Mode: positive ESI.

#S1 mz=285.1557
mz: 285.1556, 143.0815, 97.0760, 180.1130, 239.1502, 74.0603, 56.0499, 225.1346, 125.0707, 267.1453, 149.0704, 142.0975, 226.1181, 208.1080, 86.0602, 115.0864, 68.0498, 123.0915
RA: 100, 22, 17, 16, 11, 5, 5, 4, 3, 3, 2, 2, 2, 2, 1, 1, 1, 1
Ion formula C12H21N4O4+; adduct and structure open. Class: Carboxylic acids and derivatives. Observed at 0.3 min.
Peak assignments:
  56.0499: C3H6N+
  68.0498: C4H6N+
  74.0603: C3H8NO+
  86.0602: C4H8NO+
  97.0760: C5H9N2+
  115.0864: C5H11N2O+
  123.0915: C7H11N2+
  125.0707: C6H9N2O+
  142.0975: C6H12N3O+
  143.0815: C6H11N2O2+
  149.0704: C8H9N2O+
  180.1130: C9H14N3O+
  208.1080: C10H14N3O2+ loss of C2H7NO2
  225.1346: C10H17N4O2+ loss of C2H4O2
  226.1181: C10H16N3O3+ loss of C2H5NO
  239.1502: C11H19N4O2+ loss of CH2O2
  267.1453: C12H19N4O3+ loss of H2O
  285.1556: C12H21N4O4+ precursor

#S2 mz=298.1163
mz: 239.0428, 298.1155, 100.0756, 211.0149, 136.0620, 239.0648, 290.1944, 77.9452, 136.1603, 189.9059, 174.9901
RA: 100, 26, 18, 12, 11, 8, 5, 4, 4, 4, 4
Ion formula C11H21KN3O4+; adduct and structure open. Another ion of the same compound would help confirm this. Observed at 0.3 min.
Peak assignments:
  100.0756: C5H10NO+
  239.0428: C8H12KN2O4+ loss of C3H9N
  298.1155: C11H21KN3O4+ precursor

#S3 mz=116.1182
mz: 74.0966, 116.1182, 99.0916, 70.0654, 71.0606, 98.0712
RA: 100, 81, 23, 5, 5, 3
Ion C5H14N3+, likely [M+H]+ of C5H13N3; structure open. Observed at 0.4 min.
Candidates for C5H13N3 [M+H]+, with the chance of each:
  1,1-diethylguanidine, CCN(CC)C(=N)N (0.13)
  1-Amino-4-methylpiperazine, CN1CCN(N)CC1 (0.08)
  1,1,3,3-Tetramethylguanidine, CN(C)C(=N)N(C)C (0.04)
  other (0.75)
Peak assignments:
  70.0654: C4H8N+ loss of CH6N2
  71.0606: C3H7N2+ loss of C2H7N
  74.0966: C4H12N+ loss of CH2N2
  99.0916: C5H11N2+ loss of NH3
  116.1182: C5H14N3+ precursor

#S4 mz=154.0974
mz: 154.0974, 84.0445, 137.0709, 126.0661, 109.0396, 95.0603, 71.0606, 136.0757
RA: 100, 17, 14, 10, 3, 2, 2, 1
Ion C7H12N3O+, likely [M+H]+ of C7H11N3O; structure open. Observed at 0.4 min.
Candidates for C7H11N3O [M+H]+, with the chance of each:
  2-(ethylamino)-4-methyl-1H-pyrimidin-6-one, CCNc1nc(C)cc(=O)[nH]1 (0.23)
  other (0.77)
Peak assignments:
  71.0606: C3H7N2+ loss of C4H5NO
  84.0445: C4H6NO+ loss of C3H6N2
  95.0603: C5H7N2+ loss of C2H5NO
  109.0396: C5H5N2O+ loss of C2H7N
  126.0661: C5H8N3O+ loss of C2H4
  137.0709: C7H9N2O+ loss of NH3
  154.0974: C7H12N3O+ precursor

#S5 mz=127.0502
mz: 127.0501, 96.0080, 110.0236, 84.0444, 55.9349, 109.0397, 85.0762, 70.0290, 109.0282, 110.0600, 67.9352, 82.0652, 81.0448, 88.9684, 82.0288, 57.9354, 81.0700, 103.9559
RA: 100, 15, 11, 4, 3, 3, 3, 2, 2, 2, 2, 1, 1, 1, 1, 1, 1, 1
Ion C5H7N2O2+, likely [M+H]+ of C5H6N2O2; structure open. Observed at 0.5 min.
Peak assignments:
  70.0290: C3H4NO+ loss of C2H3NO
  81.0448: C4H5N2+ loss of CH2O2
  82.0288: C4H4NO+ loss of CH3NO
  84.0444: C4H6NO+ loss of HNCO
  96.0080: C4H2NO2+ loss of CH5N
  109.0397: C5H5N2O+ loss of H2O
  110.0236: C5H4NO2+ loss of NH3
  127.0501: C5H7N2O2+ precursor

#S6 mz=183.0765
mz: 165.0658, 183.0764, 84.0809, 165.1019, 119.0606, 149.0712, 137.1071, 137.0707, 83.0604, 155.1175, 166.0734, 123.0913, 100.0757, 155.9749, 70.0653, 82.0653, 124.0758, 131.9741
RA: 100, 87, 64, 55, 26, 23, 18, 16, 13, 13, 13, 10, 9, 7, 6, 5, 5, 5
Ion formula C8H11N2O3+; adduct and structure open. Observed at 0.5 min.
Candidates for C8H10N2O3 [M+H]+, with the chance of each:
  4-(dimethylamino)-2-nitrophenol, CN(C)c1ccc(O)c([N+](=O)[O-])c1 (0.06)
  2-(2-nitroanilino)ethanol, O=[N+]([O-])c1ccccc1NCCO (0.05)
  4-methoxy-N-methyl-2-nitroaniline, CNc1ccc(OC)cc1[N+](=O)[O-] (0.05)
  other (0.84)
Peak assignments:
  70.0653: C4H8N+
  82.0653: C5H8N+
  83.0604: C4H7N2+
  84.0809: C5H10N+ loss of C3HNO3
  100.0757: C5H10NO+ loss of C3HNO2
  119.0606: C7H7N2+ loss of CH2O2 + H2O
  124.0758: C7H10NO+ loss of CHNO2
  137.0707: C7H9N2O+ loss of CH2O2
  165.0658: C8H9N2O2+ loss of H2O
  166.0734: C8H10N2O2+•
  183.0764: C8H11N2O3+ precursor

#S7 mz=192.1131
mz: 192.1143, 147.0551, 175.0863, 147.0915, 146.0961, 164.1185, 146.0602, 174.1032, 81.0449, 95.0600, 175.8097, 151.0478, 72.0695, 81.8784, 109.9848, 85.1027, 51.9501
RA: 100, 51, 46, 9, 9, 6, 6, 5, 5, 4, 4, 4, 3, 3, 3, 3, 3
Ion C10H14N3O+, likely [M+H]+ of C10H13N3O; structure open. Observed at 0.5 min.
Peak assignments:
  81.0449: C4H5N2+
  95.0600: C5H7N2+ loss of C5H7NO
  146.0602: C9H8NO+ loss of CH6N2
  147.0551: C8H7N2O+ loss of C2H7N
  147.0915: C9H11N2+ loss of CH3NO
  164.1185: C9H14N3+ loss of CO
  174.1032: C10H12N3+ loss of H2O
  175.0863: C10H11N2O+ loss of NH3
  192.1143: C10H14N3O+ precursor

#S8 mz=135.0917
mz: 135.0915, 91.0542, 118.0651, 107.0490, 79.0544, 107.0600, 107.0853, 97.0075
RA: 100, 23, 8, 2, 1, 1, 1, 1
Best ion formula, uncertain: C8H11N2+. Another ion of the same compound would help confirm this. Observed at 0.5 min.
Peak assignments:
  79.0544: C6H7+ loss of C2H4N2
  91.0542: C7H7+ loss of CH4N2
  118.0651: C8H8N+ loss of NH3
  135.0915: C8H11N2+ precursor

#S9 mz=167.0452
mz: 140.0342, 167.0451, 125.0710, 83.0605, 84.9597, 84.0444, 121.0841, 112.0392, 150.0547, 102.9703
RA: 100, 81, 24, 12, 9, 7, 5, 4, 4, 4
Ion C7H7N2O3+, likely [M+H]+ of C7H6N2O3; structure open. Class: Pyridines and derivatives. Observed at 0.6 min.
Candidates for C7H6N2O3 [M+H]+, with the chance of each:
  6-carbamoylpyridine-2-carboxylic acid, NC(=O)c1cccc(C(=O)O)n1 (0.12)
  2-carbamoylpyridine-4-carboxylic acid, NC(=O)c1cc(C(=O)O)ccn1 (0.08)
  other (0.80)
Peak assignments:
  83.0605: C4H7N2+ loss of C3O3
  84.0444: C4H6NO+ loss of C3HNO2
  140.0342: C6H6NO3+ loss of HCN
  167.0451: C7H7N2O3+ precursor

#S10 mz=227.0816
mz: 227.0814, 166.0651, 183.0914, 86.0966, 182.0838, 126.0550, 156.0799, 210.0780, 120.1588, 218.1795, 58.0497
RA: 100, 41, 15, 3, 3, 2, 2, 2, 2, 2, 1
Ion C13H11N2O2+, likely [M+H]+ of C13H10N2O2; structure open. Observed at 0.7 min.
Peak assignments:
  166.0651: C12H8N+ loss of CH3NO2
  183.0914: C12H11N2+ loss of CO2
  227.0814: C13H11N2O2+ precursor

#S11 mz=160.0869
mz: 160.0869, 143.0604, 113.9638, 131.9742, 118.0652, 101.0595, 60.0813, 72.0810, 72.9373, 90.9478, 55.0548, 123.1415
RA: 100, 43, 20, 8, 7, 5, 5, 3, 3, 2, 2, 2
Ion C9H10N3+, likely [M+H]+ of C9H9N3; structure open. Observed at 0.9 min.
Candidates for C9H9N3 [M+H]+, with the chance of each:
  1H-indole-3-carboximidamide, N=C(N)c1c[nH]c2ccccc12 (0.27)
  other (0.73)
Peak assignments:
  55.0548: C4H7+
  118.0652: C8H8N+ loss of CH2N2
  143.0604: C9H7N2+ loss of NH3
  160.0869: C9H10N3+ precursor

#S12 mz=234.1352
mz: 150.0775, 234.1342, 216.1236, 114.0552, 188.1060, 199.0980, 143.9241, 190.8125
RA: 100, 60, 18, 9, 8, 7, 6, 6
Ion C11H16N5O+, likely [M+H]+ of C11H15N5O; structure open. Class: Imidazopyrimidines. Observed at 1.0 min.
Candidates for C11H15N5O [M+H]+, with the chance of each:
  2-methyl-4-[(9-methylpurin-6-yl)amino]but-2-en-1-ol, CC(=CCNc1ncnc2c1ncn2C)CO (0.30)
  2-methyl-4-[(7-methylpurin-6-yl)amino]but-2-en-1-ol, CC(=CCNc1ncnc2ncn(C)c12)CO (0.04)
  CC(=CCNc1ncn(C)c2ncnc1-2)CO (in silico) (0.04)
  CC(=CCN(C)c1ncnc2nc[nH]c12)CO (in silico) (0.03)
  other (0.59)
Peak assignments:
  150.0775: C6H8N5+ loss of C5H8O
  199.0980: C11H11N4+ loss of H2O + NH3
  216.1236: C11H14N5+ loss of H2O
  234.1342: C11H16N5O+ precursor

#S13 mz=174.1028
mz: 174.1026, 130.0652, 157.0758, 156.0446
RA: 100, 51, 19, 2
Ion C10H12N3+, likely [M+H]+ of C10H11N3; structure open. Observed at 1.1 min.
Peak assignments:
  130.0652: C9H8N+ loss of CH4N2
  157.0758: C10H9N2+ loss of NH3
  174.1026: C10H12N3+ precursor

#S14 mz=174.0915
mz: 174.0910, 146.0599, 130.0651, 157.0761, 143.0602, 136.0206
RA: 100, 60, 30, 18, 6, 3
Ion formula C11H12NO+; adduct and structure open. Observed at 1.2 min.
Peak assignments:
  130.0651: C9H8N+ loss of C2H4O
  146.0599: C9H8NO+ loss of C2H4
  174.0910: C11H12NO+ precursor

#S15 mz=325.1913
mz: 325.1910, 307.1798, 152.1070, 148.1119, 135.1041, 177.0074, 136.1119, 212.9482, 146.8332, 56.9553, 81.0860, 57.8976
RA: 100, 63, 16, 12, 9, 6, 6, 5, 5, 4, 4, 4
Ion formula C20H25N2O2+; adduct and structure open. Observed at 1.5 min.
Peak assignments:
  135.1041: C9H13N+•
  136.1119: C9H14N+
  148.1119: C10H14N+
  152.1070: C9H14NO+
  307.1798: C20H23N2O+ loss of H2O
  325.1910: C20H25N2O2+ precursor

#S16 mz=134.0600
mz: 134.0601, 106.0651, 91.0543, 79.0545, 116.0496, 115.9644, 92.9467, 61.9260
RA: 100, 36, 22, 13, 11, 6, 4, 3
Ion formula C8H8NO+; adduct and structure open. Observed at 1.5 min.
Peak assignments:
  79.0545: C6H7+ loss of C2HNO
  91.0543: C7H7+ loss of HNCO
  106.0651: C7H8N+ loss of CO
  116.0496: C8H6N+ loss of H2O
  134.0601: C8H8NO+ precursor

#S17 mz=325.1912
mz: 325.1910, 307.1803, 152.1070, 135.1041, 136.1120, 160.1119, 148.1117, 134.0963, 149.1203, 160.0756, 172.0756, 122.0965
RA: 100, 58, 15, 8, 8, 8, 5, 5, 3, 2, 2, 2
Ion formula C20H25N2O2+; adduct and structure open. Class: Macroline alkaloids. Observed at 1.9 min.
Peak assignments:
  134.0963: C9H12N+
  135.1041: C9H13N+•
  136.1120: C9H14N+
  148.1117: C10H14N+
  152.1070: C9H14NO+
  160.0756: C10H10NO+
  160.1119: C11H14N+
  307.1803: C20H23N2O+ loss of H2O
  325.1910: C20H25N2O2+ precursor

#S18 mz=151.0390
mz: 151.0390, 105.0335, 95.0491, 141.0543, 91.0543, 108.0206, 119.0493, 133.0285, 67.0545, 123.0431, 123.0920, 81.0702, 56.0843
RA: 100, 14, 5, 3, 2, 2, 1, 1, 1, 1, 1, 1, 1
Ion formula C8H7O3+; adduct and structure open. Possibly formed in the source. Observed at 2.1 min.
Peak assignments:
  67.0545: C5H7+ loss of C3O3
  95.0491: C6H7O+ loss of C2O2
  105.0335: C7H5O+ loss of CH2O2
  108.0206: C6H4O2+•
  123.0431: C7H7O2+ loss of CO
  133.0285: C8H5O2+ loss of H2O
  151.0390: C8H7O3+ precursor

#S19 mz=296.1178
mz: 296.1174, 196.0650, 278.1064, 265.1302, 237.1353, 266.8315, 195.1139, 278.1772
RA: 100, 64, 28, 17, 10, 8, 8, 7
No annotation. Observed at 2.1 min.

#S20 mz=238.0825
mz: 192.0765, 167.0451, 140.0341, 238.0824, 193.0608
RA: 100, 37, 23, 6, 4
Ion C10H12N3O4+, likely [M+H]+ of C10H11N3O4; structure open. Class: Carboxylic acids and derivatives. Observed at 2.1 min.
Candidates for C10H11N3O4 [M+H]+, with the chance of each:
  CC(NC(=O)c1cccc(C(N)=O)n1)C(=O)O (in silico) (0.11)
  CC(NC(=O)c1ccc(C(N)=O)cn1)C(=O)O (in silico) (0.04)
  other (0.85)
Peak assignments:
  140.0341: C6H6NO3+ loss of C4H6N2O
  167.0451: C7H7N2O3+ loss of C3H5NO
  192.0765: C9H10N3O2+ loss of CH2O2
  193.0608: C9H9N2O3+ loss of CH3NO
  238.0824: C10H12N3O4+ precursor

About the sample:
Source given for the study: environmental samples
Acquired on: Q Exactive
This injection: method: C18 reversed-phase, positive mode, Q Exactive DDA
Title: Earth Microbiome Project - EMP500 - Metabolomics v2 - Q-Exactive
